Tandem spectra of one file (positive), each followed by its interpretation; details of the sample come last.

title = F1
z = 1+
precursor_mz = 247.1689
m=247.169 i=100 C16H23O2+ precursor | m=187.148 i=48 C14H19+ (C2H4O2 lost) | m=119.085 i=42 C9H11+ | m=147.117 i=39 C11H15+ | m=105.070 i=37 C8H9+ | m=211.148 i=32 C16H19+ (2 H2O lost)
m=133.101 i=25 C10H13+ | m=95.085 i=24 C7H11+ | m=229.159 i=20 C16H21O+ (H2O lost) | m=81.070 i=17 C6H9+ | m=145.101 i=17 C11H13+ | m=159.117 i=15 C12H15+ (C4H8O2 lost)
m=55.055 i=14 C4H7+ | m=107.085 i=12 C8H11+ | m=131.085 i=11 C10H11+ | m=169.101 i=11 C13H13+ (C3H10O2 lost) | m=101.060 i=11 C5H9O2+ | m=185.132 i=11 C14H17+ (C2H6O2 lost)
m=93.070 i=10 C7H9+ | m=121.101 i=9 C9H13+ | m=85.065 i=9 C5H9O+ | m=201.164 i=8 C15H21+ (CH2O2 lost) | m=187.112 i=5 C13H15O+ (C3H8O lost) | m=188.151 i=4
m=99.044 i=4 C5H7O2+ | m=196.124 i=4 | m=124.087 i=4 | m=183.117 i=4 C14H15+ (C2H8O2 lost) | m=191.106 i=4 C12H15O2+ (C4H8 lost) | m=146.108 i=3
m=69.070 i=3 C5H9+ | m=149.097 i=3 C10H13O+ (C6H10O lost) | m=173.096 i=3 C12H13O+ (C4H10O lost) | m=212.150 i=3 | m=135.081 i=3 C9H11O+ | m=139.075 i=3 C8H11O2+
Assignment: Composition C16H23O2+; not identified further. (p = 1.00). tR 5.1 min.

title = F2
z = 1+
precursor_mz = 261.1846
m=261.184 i=100 C17H25O2+ precursor | m=161.132 i=65 C12H17+ | m=119.085 i=62 C9H11+ | m=133.101 i=40 C10H13+ | m=147.117 i=34 C11H15+ | m=105.070 i=33 C8H9+
m=201.164 i=30 C15H21+ (C2H4O2 lost) | m=159.117 i=28 C12H15+ | m=101.060 i=26 C5H9O2+ | m=81.070 i=25 C6H9+ | m=243.175 i=25 C17H23O+ (H2O lost) | m=95.086 i=24 C7H11+
m=225.164 i=21 C17H21+ (2 H2O lost) | m=145.101 i=13 C11H13+ | m=169.101 i=13 | m=121.101 i=13 C9H13+ | m=183.117 i=12 C14H15+ (C3H10O2 lost) | m=55.055 i=12 C4H7+
m=107.085 i=11 C8H11+ | m=93.070 i=10 C7H9+ | m=201.130 i=8 | m=160.125 i=8 C12H16+• | m=99.044 i=7 C5H7O2+ | m=91.054 i=7 C7H7+
m=116.890 i=7 | m=173.132 i=6 C13H17+ (C4H8O2 lost) | m=187.113 i=6 C13H15O+ (C4H10O lost) | m=83.049 i=6 C5H7O+ | m=67.055 i=5 C5H7+
Assignment: Composition C17H25O2+; not identified further. (p = 1.00). tR 5.1 min.

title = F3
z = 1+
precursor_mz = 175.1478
m=175.148 i=100 C13H19+ precursor | m=119.085 i=37 C9H11+ (C4H8 lost) | m=133.101 i=27 C10H13+ (C3H6 lost) | m=93.070 i=26 C7H9+ (C6H10 lost) | m=81.070 i=23 C6H9+ (C7H10 lost) | m=105.070 i=21 C8H9+ (C5H10 lost)
m=147.117 i=19 C11H15+ (C2H4 lost) | m=95.085 i=17 C7H11+ (C6H8 lost) | m=107.085 i=12 C8H11+ (C5H8 lost) | m=91.054 i=11 C7H7+ (C6H12 lost) | m=151.938 i=5 | m=79.054 i=5 C6H7+ (C7H12 lost)
m=83.085 i=3 C6H11+ (C7H8 lost) | m=109.101 i=3 C8H13+ (C5H6 lost) | m=67.054 i=3 C5H7+ | m=157.101 i=3 | m=133.927 i=3 | m=69.070 i=2 C5H9+
m=120.089 i=2 | m=55.055 i=1 | m=131.086 i=1 | m=92.900 i=1 | m=148.120 i=1 | m=142.078 i=1
m=173.132 i=1 | m=94.073 i=1 | m=135.044 i=1
Assignment: Composition C13H19+; not identified further. (p = 1.00). tR 5.1 min.

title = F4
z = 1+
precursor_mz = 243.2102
m=243.211 i=100 C18H27+ precursor | m=147.117 i=18 C11H15+ (C7H12 lost) | m=81.070 i=16 C6H9+ | m=135.117 i=15 C10H15+ | m=187.148 i=15 C14H19+ (C4H8 lost) | m=95.085 i=13 C7H11+
m=133.101 i=12 C10H13+ | m=161.132 i=12 C12H17+ (C6H10 lost) | m=149.132 i=11 C11H17+ (C7H10 lost) | m=109.101 i=10 C8H13+ | m=121.101 i=9 C9H13+ | m=107.086 i=9 C8H11+
m=93.070 i=7 C7H9+ | m=173.132 i=7 C13H17+ (C5H10 lost) | m=159.117 i=7 C12H15+ (C6H12 lost) | m=105.070 i=6 C8H9+ | m=145.101 i=5 C11H13+ (C7H14 lost) | m=119.085 i=5 C9H11+
m=201.164 i=5 C15H21+ (C3H6 lost) | m=169.101 i=4 | m=215.180 i=3 C16H23+ (C2H4 lost) | m=131.085 i=3 C10H11+ | m=175.148 i=3 C13H19+ (C5H8 lost) | m=91.054 i=2 C7H7+
m=67.055 i=2 C5H7+ | m=183.117 i=1 | m=123.117 i=1 C9H15+ | m=225.164 i=1 | m=122.104 i=1 | m=188.152 i=1
m=79.054 i=1 C6H7+ | m=150.136 i=1 | m=69.070 i=1 C5H9+ | m=148.120 i=1 | m=163.148 i=1 C12H19+ (C6H8 lost) | m=226.081 i=1
Assignment: Composition C18H27+; not identified further. (p = 1.00). tR 5.1 min.

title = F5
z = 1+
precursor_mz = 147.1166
m=147.117 i=100 C11H15+ precursor | m=105.070 i=63 C8H9+ (C3H6 lost) | m=119.085 i=48 C9H11+ (C2H4 lost) | m=123.964 i=35 | m=91.054 i=26 C7H7+ (C4H8 lost) | m=64.928 i=8
m=79.054 i=6 C6H7+ (C5H8 lost) | m=67.054 i=5 C5H7+ (C6H8 lost) | m=105.954 i=5 | m=124.015 i=5 | m=81.070 i=4 C6H9+ (C5H6 lost) | m=145.102 i=4
m=93.070 i=4 C7H9+ (C4H6 lost) | m=106.073 i=3 | m=55.055 i=3 C4H7+ (C7H8 lost) | m=69.070 i=3 C5H9+ (C6H6 lost) | m=117.070 i=2
Assignment: Composition C11H15+; not identified further. (p = 1.00). tR 5.1 min.

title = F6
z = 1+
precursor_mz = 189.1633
m=189.164 i=100 C14H21+ precursor | m=95.085 i=26 C7H11+ (C7H10 lost) | m=133.101 i=22 C10H13+ (C4H8 lost) | m=107.086 i=21 C8H11+ (C6H10 lost) | m=93.070 i=15 C7H9+ (C7H12 lost) | m=147.117 i=15 C11H15+ (C3H6 lost)
m=81.070 i=14 C6H9+ | m=105.070 i=10 C8H9+ (C6H12 lost) | m=161.133 i=10 C12H17+ (C2H4 lost) | m=119.085 i=9 C9H11+ (C5H10 lost) | m=109.101 i=9 C8H13+ (C6H8 lost) | m=91.054 i=6 C7H7+ (C7H14 lost)
m=121.101 i=5 C9H13+ (C5H8 lost) | m=79.054 i=4 C6H7+ | m=149.023 i=3 | m=171.117 i=2 | m=145.102 i=1 C11H13+ (C3H8 lost) | m=67.055 i=1 C5H7+
m=134.105 i=1 | m=122.088 i=1 | m=170.122 i=1 | m=129.069 i=1 | m=141.055 i=1
Assignment: Composition C14H21+; not identified further. (p = 1.00). tR 5.1 min.

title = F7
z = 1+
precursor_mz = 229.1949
m=229.195 i=100 C17H25+ precursor | m=159.117 i=17 C12H15+ (C5H10 lost) | m=119.085 i=13 C9H11+ | m=147.117 i=13 C11H15+ (C6H10 lost) | m=211.149 i=12 | m=133.101 i=12 C10H13+ (C7H12 lost)
m=95.085 i=12 C7H11+ | m=173.133 i=12 C13H17+ (C4H8 lost) | m=81.070 i=11 C6H9+ | m=135.117 i=10 C10H15+ (C7H10 lost) | m=121.101 i=9 C9H13+ | m=107.086 i=7 C8H11+
m=187.148 i=7 C14H19+ (C3H6 lost) | m=145.101 i=7 C11H13+ (C6H12 lost) | m=169.101 i=5 | m=171.117 i=5 C13H15+ (C4H10 lost) | m=201.164 i=3 C15H21+ (C2H4 lost) | m=109.101 i=3 C8H13+
m=123.080 i=3 | m=105.070 i=3 C8H9+ | m=93.070 i=3 C7H9+ | m=79.054 i=2 C6H7+ | m=131.085 i=2 C10H11+ (C7H14 lost) | m=183.116 i=2
m=91.054 i=2 C7H7+ | m=83.086 i=1 C6H11+ | m=69.070 i=1 C5H9+ | m=70.017 i=1
Assignment: Composition C17H25+; not identified further. (p = 0.99). tR 5.1 min.

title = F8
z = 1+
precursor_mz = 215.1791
m=215.179 i=100 C16H23+ precursor | m=159.117 i=14 C12H15+ (C4H8 lost) | m=133.101 i=14 C10H13+ (C6H10 lost) | m=145.101 i=12 C11H13+ (C5H10 lost) | m=119.085 i=12 C9H11+ (C7H12 lost) | m=105.070 i=9 C8H9+
m=107.085 i=9 C8H11+ | m=121.101 i=8 C9H13+ (C7H10 lost) | m=173.132 i=7 C13H17+ (C3H6 lost) | m=131.085 i=6 C10H11+ (C6H12 lost) | m=81.070 i=5 C6H9+ | m=151.938 i=5
m=135.117 i=4 C10H15+ (C6H8 lost) | m=93.070 i=4 C7H9+ | m=95.085 i=4 C7H11+ | m=147.117 i=4 C11H15+ (C5H8 lost) | m=91.054 i=4 C7H7+ | m=187.148 i=4 C14H19+ (C2H4 lost)
m=157.026 i=2 | m=83.086 i=2 C6H11+ | m=109.101 i=1 C8H13+ | m=82.073 i=1 | m=134.104 i=1 | m=133.927 i=1
m=111.966 i=1
Assignment: Composition C16H23+; not identified further. (p = 1.00). tR 5.1 min.

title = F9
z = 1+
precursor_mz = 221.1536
m=161.132 i=100 C12H17+ (C2H4O2 lost) | m=221.153 i=50 C14H21O2+ precursor | m=107.085 i=38 C8H11+ | m=203.143 i=29 C14H19O+ (H2O lost) | m=185.132 i=23 C14H17+ (2 H2O lost) | m=93.070 i=18 C7H9+
m=119.085 i=18 C9H11+ | m=81.070 i=17 C6H9+ | m=159.117 i=17 C12H15+ (C2H6O2 lost) | m=105.070 i=16 C8H9+ | m=175.148 i=12 C13H19+ (CH2O2 lost) | m=133.101 i=11 C10H13+ (C4H8O2 lost)
m=165.091 i=11 C10H13O2+ (C4H8 lost) | m=156.969 i=10 | m=95.086 i=10 C7H11+ | m=143.085 i=8 C11H11+ (C3H10O2 lost) | m=85.065 i=8 C5H9O+ | m=127.075 i=7 C7H11O2+ (C7H10 lost)
m=121.101 i=7 C9H13+ | m=79.054 i=7 C6H7+ | m=175.112 i=6 C12H15O+ (C2H6O lost) | m=162.136 i=6 | m=109.065 i=6 C7H9O+ | m=147.080 i=6 C10H11O+ (C4H10O lost)
m=69.070 i=5 C5H9+ | m=138.959 i=5 | m=161.097 i=5 C11H13O+ (C3H8O lost) | m=55.055 i=4 C4H7+ | m=147.116 i=4 | m=91.054 i=4
m=101.059 i=4 | m=157.101 i=3 | m=204.146 i=2
Assignment: Composition C14H21O2+; not identified further. (p = 1.00). tR 5.2 min.

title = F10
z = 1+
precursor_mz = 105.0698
m=105.070 i=100 C8H9+ precursor | m=79.054 i=27 C6H7+ (C2H2 lost) | m=103.054 i=17 | m=53.039 i=8 C4H5+ (C4H4 lost) | m=64.928 i=4 | m=95.049 i=4
m=58.066 i=3 | m=97.008 i=1 | m=81.034 i=1 | m=92.047 i=1 | m=73.071 i=1
Assignment: Composition C8H9+; not identified further. (p = 1.00). tR 5.2 min.

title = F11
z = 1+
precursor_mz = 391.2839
m=373.274 i=100 C24H37O3+ (H2O lost) | m=355.263 i=89 C24H35O2+ (2 H2O lost) | m=159.117 i=76 C12H15+ | m=133.101 i=34 C10H13+ | m=145.101 i=28 C11H13+ | m=161.132 i=28 C12H17+
m=81.070 i=25 C6H9+ | m=337.254 i=24 | m=374.277 i=24 | m=105.070 i=23 C8H9+ | m=119.086 i=21 C9H11+ | m=95.086 i=21 C7H11+
m=107.085 i=20 C8H11+ | m=213.164 i=19 C16H21+ | m=147.116 i=18 C11H15+ | m=135.117 i=17 C10H15+ | m=109.102 i=17 C8H13+ | m=173.132 i=16 C13H17+
m=185.133 i=11 C14H17+ | m=319.241 i=10 | m=199.149 i=10 C15H19+ | m=131.086 i=9 C10H11+ | m=149.133 i=9 C11H17+ | m=356.266 i=9
m=121.101 i=8 C9H13+ | m=93.070 i=8 C7H9+ | m=175.112 i=8 C12H15O+ | m=187.148 i=8 C14H19+ | m=193.122 i=8 C12H17O2+ | m=67.055 i=7 C5H7+
m=201.164 i=7 C15H21+ | m=165.126 i=5 | m=121.066 i=5 | m=79.054 i=5 C6H7+ | m=177.127 i=5 C12H17O+ | m=246.156 i=5
Assignment: Composition C24H39O4+; not identified further. Class: Steroids and steroid derivatives. (p = 1.00). tR 5.2 min.

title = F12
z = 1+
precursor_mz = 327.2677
m=327.268 i=100 C23H35O+ precursor | m=161.132 i=74 C12H17+ | m=309.256 i=53 | m=147.117 i=34 C11H15+ | m=215.180 i=26 C16H23+ | m=149.133 i=23 C11H17+
m=201.164 i=19 C15H21+ | m=163.148 i=11 C12H19+ | m=133.101 i=9 C10H13+ | m=121.101 i=8 C9H13+ | m=107.085 i=8 C8H11+ | m=213.165 i=8 C16H21+
m=95.085 i=7 C7H11+ | m=199.148 i=6 C15H19+ | m=175.148 i=6 C13H19+ | m=93.070 i=5 C7H9+ | m=98.081 i=5 | m=81.053 i=5
m=293.869 i=5 | m=227.178 i=5 | m=91.054 i=5 C7H7+ | m=83.908 i=4
Assignment: Composition C23H35O+; not identified further. Class: Steroids and steroid derivatives. (p = 1.00). tR 5.2 min.
Possible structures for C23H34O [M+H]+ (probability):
- 7% C=C1C=CCC23CCC4C(CCC5CC(O)CCC54C)C2CCC13
- 6% C#CC(C)C1CCC2C3CC=C4CC(O)CCC4(C)C3CCC12C
- 3% CC1CC(O)CC2CCC3=C4CCC5CCCCC5C4=CCC3C12
- 84% something else

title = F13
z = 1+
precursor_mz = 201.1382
m=201.139 i=100 C13H17N2+ precursor | m=159.117 i=3 C12H15+ (CH2N2 lost) | m=186.115 i=3 C12H14N2+• | m=131.085 i=2 C10H11+ (C3H6N2 lost) | m=119.086 i=2 C9H11+ (C4H6N2 lost)
Assignment: Likely formula C13H16N2 ([M+H]+, ion C13H17N2+). (p = 0.95). tR 5.3 min.
Possible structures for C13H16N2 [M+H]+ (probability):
- 38% tetrahydrozoline, c1ccc2c(c1)CCCC2C1=NCCN1
- 11% 3-[1-(2,3-dimethylphenyl)propyl]diazete, CCC(C1=CN=N1)c1cccc(C)c1C
- 51% something else

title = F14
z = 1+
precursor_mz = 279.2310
m=95.085 i=100 C7H11+ | m=81.070 i=98 C6H9+ | m=279.233 i=80 C18H31O2+ precursor | m=67.054 i=76 C5H7+ | m=109.101 i=52 C8H13+ | m=121.101 i=43 C9H13+
m=93.070 i=33 C7H9+ | m=135.117 i=28 C10H15+ | m=261.222 i=25 C18H29O+ (H2O lost) | m=107.086 i=24 C8H11+ | m=69.070 i=19 C5H9+ | m=123.117 i=18 C9H15+
m=147.117 i=11 C11H15+ | m=79.054 i=11 C6H7+ | m=83.086 i=9 C6H11+ | m=149.133 i=9 C11H17+ | m=161.133 i=9 C12H17+ | m=206.114 i=9
m=119.086 i=8 C9H11+ | m=173.134 i=8 | m=133.102 i=7 C10H13+ | m=243.211 i=7 C18H27+ (2 H2O lost) | m=137.133 i=7 C10H17+ | m=159.117 i=7
m=145.101 i=6 C11H13+ | m=215.119 i=6 | m=55.055 i=6 C4H7+ | m=97.102 i=6 C7H13+ | m=71.086 i=5 C5H11+ | m=99.081 i=5 C6H11O+
m=97.065 i=5 C6H9O+ | m=111.081 i=5 C7H11O+ | m=151.149 i=5 | m=258.727 i=5 | m=190.215 i=4 | m=59.069 i=4
Assignment: Composition C18H31O2+; not identified further. Class: Fatty Acyls. (p = 1.00). tR 5.3 min.

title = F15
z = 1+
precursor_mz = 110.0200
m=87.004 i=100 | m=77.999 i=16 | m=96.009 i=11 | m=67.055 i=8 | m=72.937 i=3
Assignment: Unassigned. tR 5.4 min.

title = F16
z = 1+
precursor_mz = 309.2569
m=309.257 i=100 C23H33+ precursor | m=145.101 i=48 C11H13+ | m=149.133 i=19 C11H17+ | m=215.180 i=11 C16H23+ (C7H10 lost) | m=201.164 i=10 C15H21+ | m=199.148 i=8 C15H19+
m=147.117 i=8 C11H15+ | m=213.164 i=7 C16H21+ (C7H12 lost) | m=227.180 i=6 C17H23+ (C6H10 lost) | m=161.132 i=6 C12H17+ | m=107.086 i=6 C8H11+ | m=95.085 i=5 C7H11+
m=81.070 i=4 C6H9+ | m=121.101 i=4 C9H13+ | m=119.086 i=4 C9H11+ | m=109.101 i=4 C8H13+ | m=159.117 i=3 C12H15+ | m=93.070 i=3 C7H9+
m=105.070 i=3 C8H9+ | m=146.104 i=3 | m=135.117 i=3 C10H15+ | m=133.101 i=2 C10H13+ | m=187.148 i=2 C14H19+ | m=173.132 i=2 C13H17+
m=83.086 i=1 | m=171.117 i=1 | m=150.136 i=1 | m=163.148 i=1
Assignment: Composition C23H33+; not identified further. Possibly formed in the source. (p = 0.98). tR 5.4 min.

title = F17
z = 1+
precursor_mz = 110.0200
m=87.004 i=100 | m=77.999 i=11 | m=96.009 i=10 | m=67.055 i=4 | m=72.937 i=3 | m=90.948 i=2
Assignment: No annotation. tR 5.5 min.

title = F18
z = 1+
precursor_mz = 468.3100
m=184.073 i=100 C5H15NO4P+ | m=104.107 i=96 C5H14NO+ | m=86.096 i=16 C5H12N+ | m=468.309 i=12 C22H47NO7P+ precursor | m=125.000 i=10 C2H6O4P+ | m=450.304 i=3
m=60.081 i=3 | m=286.173 i=2 | m=88.006 i=2 | m=277.990 i=2 | m=127.962 i=2 | m=129.151 i=2
Assignment: Lipid: LPC 14:0 (C22H46NO7P, [M+H]+). tR 5.6 min.

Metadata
Organism: Rattus norvegicus
MS platform: Q Exactive
Preparation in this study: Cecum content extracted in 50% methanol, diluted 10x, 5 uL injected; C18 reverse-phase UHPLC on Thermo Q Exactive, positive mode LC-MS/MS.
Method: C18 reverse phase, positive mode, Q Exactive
Extract: 50% MeOH
Material: cecum
Setting: site NY
Project: CMI - SEED - Cecum Metabolomics
Tags: rat, cecum, SEED, CMI
Repository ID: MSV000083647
